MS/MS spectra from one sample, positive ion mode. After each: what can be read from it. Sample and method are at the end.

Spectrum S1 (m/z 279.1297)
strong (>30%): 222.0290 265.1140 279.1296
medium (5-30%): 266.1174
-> Composition C9H19N4O6+; not identified further. This ion alone may not settle the call.
Peak assignments: 265.1140 C8H17N4O6+ (CH2 lost) | 279.1296 precursor

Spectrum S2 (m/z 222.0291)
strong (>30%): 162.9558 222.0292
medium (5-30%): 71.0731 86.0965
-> Phosphocholine, C[N+](C)(C)CCOP(=O)([O-])O; C5H14NO4P, [M+K]+. No standard was run. Collision energy 53.
Peak assignments: 86.0965 C5H12N+ (H2KO4P lost) | 162.9558 C2H5KO4P+ (C3H9N lost) | 222.0292 precursor
Chance of each structure for C5H14NO4P [M+K]+: Phosphocholine, C[N+](C)(C)CCOP(=O)([O-])O (0.92) | other (0.08)

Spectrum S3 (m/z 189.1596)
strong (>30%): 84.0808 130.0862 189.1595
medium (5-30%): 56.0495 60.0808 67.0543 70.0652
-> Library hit: Nepsilon,nepsilon,nepsilon-trimethyllysine; C9H20N2O2; [M+H]+; C[N+](C)(C)CCCCC(N)C(=O)[O-]. Belongs to Organic acids and derivatives > Carboxylic acids and derivatives. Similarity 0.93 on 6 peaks. Collision energy 53.
Peak assignments: 56.0495 C3H6N+ (C6H15NO2 lost) | 60.0808 C3H10N+ protonated trimethylamine | 67.0543 C5H7+ (C4H14N2O2 lost) | 84.0808 C5H10N+ (C4H11NO2 lost) | 130.0862 C6H12NO2+ (C3H9N lost) | 189.1595 precursor

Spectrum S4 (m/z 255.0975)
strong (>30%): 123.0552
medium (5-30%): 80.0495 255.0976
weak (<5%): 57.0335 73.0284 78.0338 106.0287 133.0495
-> Level 2: Nicotinamide riboside | C11H15N2O5 | [M]+ | NC(=O)c1ccc[n+](C2OC(CO)C(O)C2O)c1. Collision energy 53.
Peak assignments: 57.0335 C3H5O+ (C8H10N2O4 lost) | 73.0284 C3H5O2+ (C8H10N2O3 lost) | 78.0338 C5H4N+ (C6H11NO5 lost) | 80.0495 C5H6N+ (C6H9NO5 lost) | 106.0287 C6H4NO+ (C5H11NO4 lost) | 123.0552 C6H7N2O+ (C5H8O4 lost) | 255.0976 precursor

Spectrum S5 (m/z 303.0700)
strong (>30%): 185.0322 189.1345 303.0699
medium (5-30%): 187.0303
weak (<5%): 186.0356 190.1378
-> Composition C8H16KN4O6+; not identified further. This ion alone may not settle the call.
Peak assignments: 185.0322 C5H10KN2O3+ (C3H6N2O3 lost) | 303.0699 precursor

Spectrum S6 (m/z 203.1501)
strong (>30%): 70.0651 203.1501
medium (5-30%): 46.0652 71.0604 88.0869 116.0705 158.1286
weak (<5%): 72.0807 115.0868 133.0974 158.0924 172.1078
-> Ion C8H19N4O2+, likely [M+H]+ of C8H18N4O2; structure open. Likely class: Carboxylic acids and derivatives. Collision energy 53.
Peak assignments: 46.0652 C2H8N+ (C6H11N3O2 lost) | 70.0651 C4H8N+ (C4H11N3O2 lost) | 71.0604 C3H7N2+ (C5H12N2O2 lost) | 72.0807 C4H10N+ (C4H9N3O2 lost) | 88.0869 C3H10N3+ (C5H9NO2 lost) | 115.0868 C5H11N2O+ (C3H8N2O lost) | 116.0705 C5H10NO2+ (C3H9N3 lost) | 133.0974 C5H13N2O2+ (C3H6N2 lost) | 158.0924 C6H12N3O2+ (C2H7N lost) | 158.1286 C7H16N3O+ (CH3NO lost) | 172.1078 C7H14N3O2+ (CH5N lost) | 203.1501 precursor

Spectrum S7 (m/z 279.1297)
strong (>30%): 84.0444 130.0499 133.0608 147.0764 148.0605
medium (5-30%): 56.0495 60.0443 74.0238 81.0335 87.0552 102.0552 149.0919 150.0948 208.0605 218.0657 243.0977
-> Composition C9H19N4O6+; not identified further. This ion alone may not settle the call. Collision energy 53.
Peak assignments: 56.0495 C3H6N+ | 60.0443 C2H6NO+ | 74.0238 C2H4NO2+ | 81.0335 C5H5O+ (C4H14N4O5 lost) | 84.0444 C4H6NO+ (C5H13N3O5 lost) | 87.0552 C3H7N2O+ (C6H12N2O5 lost) | 102.0552 C4H8NO2+ (C5H11N3O4 lost) | 130.0499 C5H8NO3+ (C4H11N3O3 lost) | 133.0608 C4H9N2O3+ (C5H10N2O3 lost) | 147.0764 C5H11N2O3+ (C4H8N2O3 lost) | 148.0605 C5H10NO4+ (C4H9N3O2 lost) | 149.0919 C5H13N2O3+ (C4H6N2O3 lost) | 218.0657 C8H12NO6+ (CH7N3 lost)

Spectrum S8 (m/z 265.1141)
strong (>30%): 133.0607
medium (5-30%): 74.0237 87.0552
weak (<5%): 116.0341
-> Composition C8H17N4O6+; not identified further. Likely class: Carboxylic acids and derivatives. Collision energy 53.
Peak assignments: 74.0237 C2H4NO2+ (C6H13N3O4 lost) | 87.0552 C3H7N2O+ (C5H10N2O5 lost) | 133.0607 C4H9N2O3+ (C4H8N2O3 lost)

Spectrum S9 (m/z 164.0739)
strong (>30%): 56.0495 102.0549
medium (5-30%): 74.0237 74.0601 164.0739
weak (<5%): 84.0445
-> [M]+ of S-methylmethionine (C6H14NO2S); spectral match. C[S+](C)CCC(N)C(=O)O. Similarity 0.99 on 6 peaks. Collision energy 53.
Peak assignments: 56.0495 C3H6N+ (C3H8O2S lost) | 74.0237 C2H4NO2+ (C4H10S lost) | 74.0601 C3H8NO+ (C3H6OS lost) | 84.0445 C4H6NO+ (C2H8OS lost) | 102.0549 C4H8NO2+ from *CCC(N)C(=O)O | 164.0739 precursor

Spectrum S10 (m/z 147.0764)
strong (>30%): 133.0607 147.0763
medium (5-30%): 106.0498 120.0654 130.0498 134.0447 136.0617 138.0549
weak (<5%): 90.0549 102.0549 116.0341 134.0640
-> Composition C5H11N2O3+; not identified further. Possibly an in-source product of S7.
Peak assignments: 102.0549 C4H8NO2+ (CH3NO lost) | 106.0498 C3H8NO3+ (C2H3N lost) | 120.0654 C4H10NO3+ (HCN lost) | 130.0498 C5H8NO3+ (NH3 lost) | 133.0607 C4H9N2O3+ (CH2 lost) | 147.0763 precursor

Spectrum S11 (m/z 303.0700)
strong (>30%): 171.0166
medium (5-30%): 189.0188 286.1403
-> Composition C8H16KN4O6+; not identified further. This ion alone may not settle the call. Collision energy 53.
Peak assignments: 171.0166 C4H8KN2O3+ (C4H8N2O3 lost)

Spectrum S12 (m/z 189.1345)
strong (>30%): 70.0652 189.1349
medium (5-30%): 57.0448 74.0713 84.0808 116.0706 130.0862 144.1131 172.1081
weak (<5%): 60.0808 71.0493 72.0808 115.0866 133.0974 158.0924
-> Composition C7H17N4O2+; not identified further. Likely class: Carboxylic acids and derivatives. Collision energy 53.
Peak assignments: 57.0448 C2H5N2+ (C5H12N2O2 lost) | 60.0808 C3H10N+ (C4H7N3O2 lost) | 70.0652 C4H8N+ (C3H9N3O2 lost) | 72.0808 C4H10N+ (C3H7N3O2 lost) | 84.0808 C5H10N+ (C2H7N3O2 lost) | 115.0866 C5H11N2O+ (C2H6N2O lost) | 116.0706 C5H10NO2+ (C2H7N3 lost) | 130.0862 C6H12NO2+ (CH5N3 lost) | 133.0974 C5H13N2O2+ (C2H4N2 lost) | 144.1131 C6H14N3O+ (CH3NO lost) | 158.0924 C6H12N3O2+ (CH5N lost) | 172.1081 C7H14N3O2+ (NH3 lost) | 189.1349 precursor
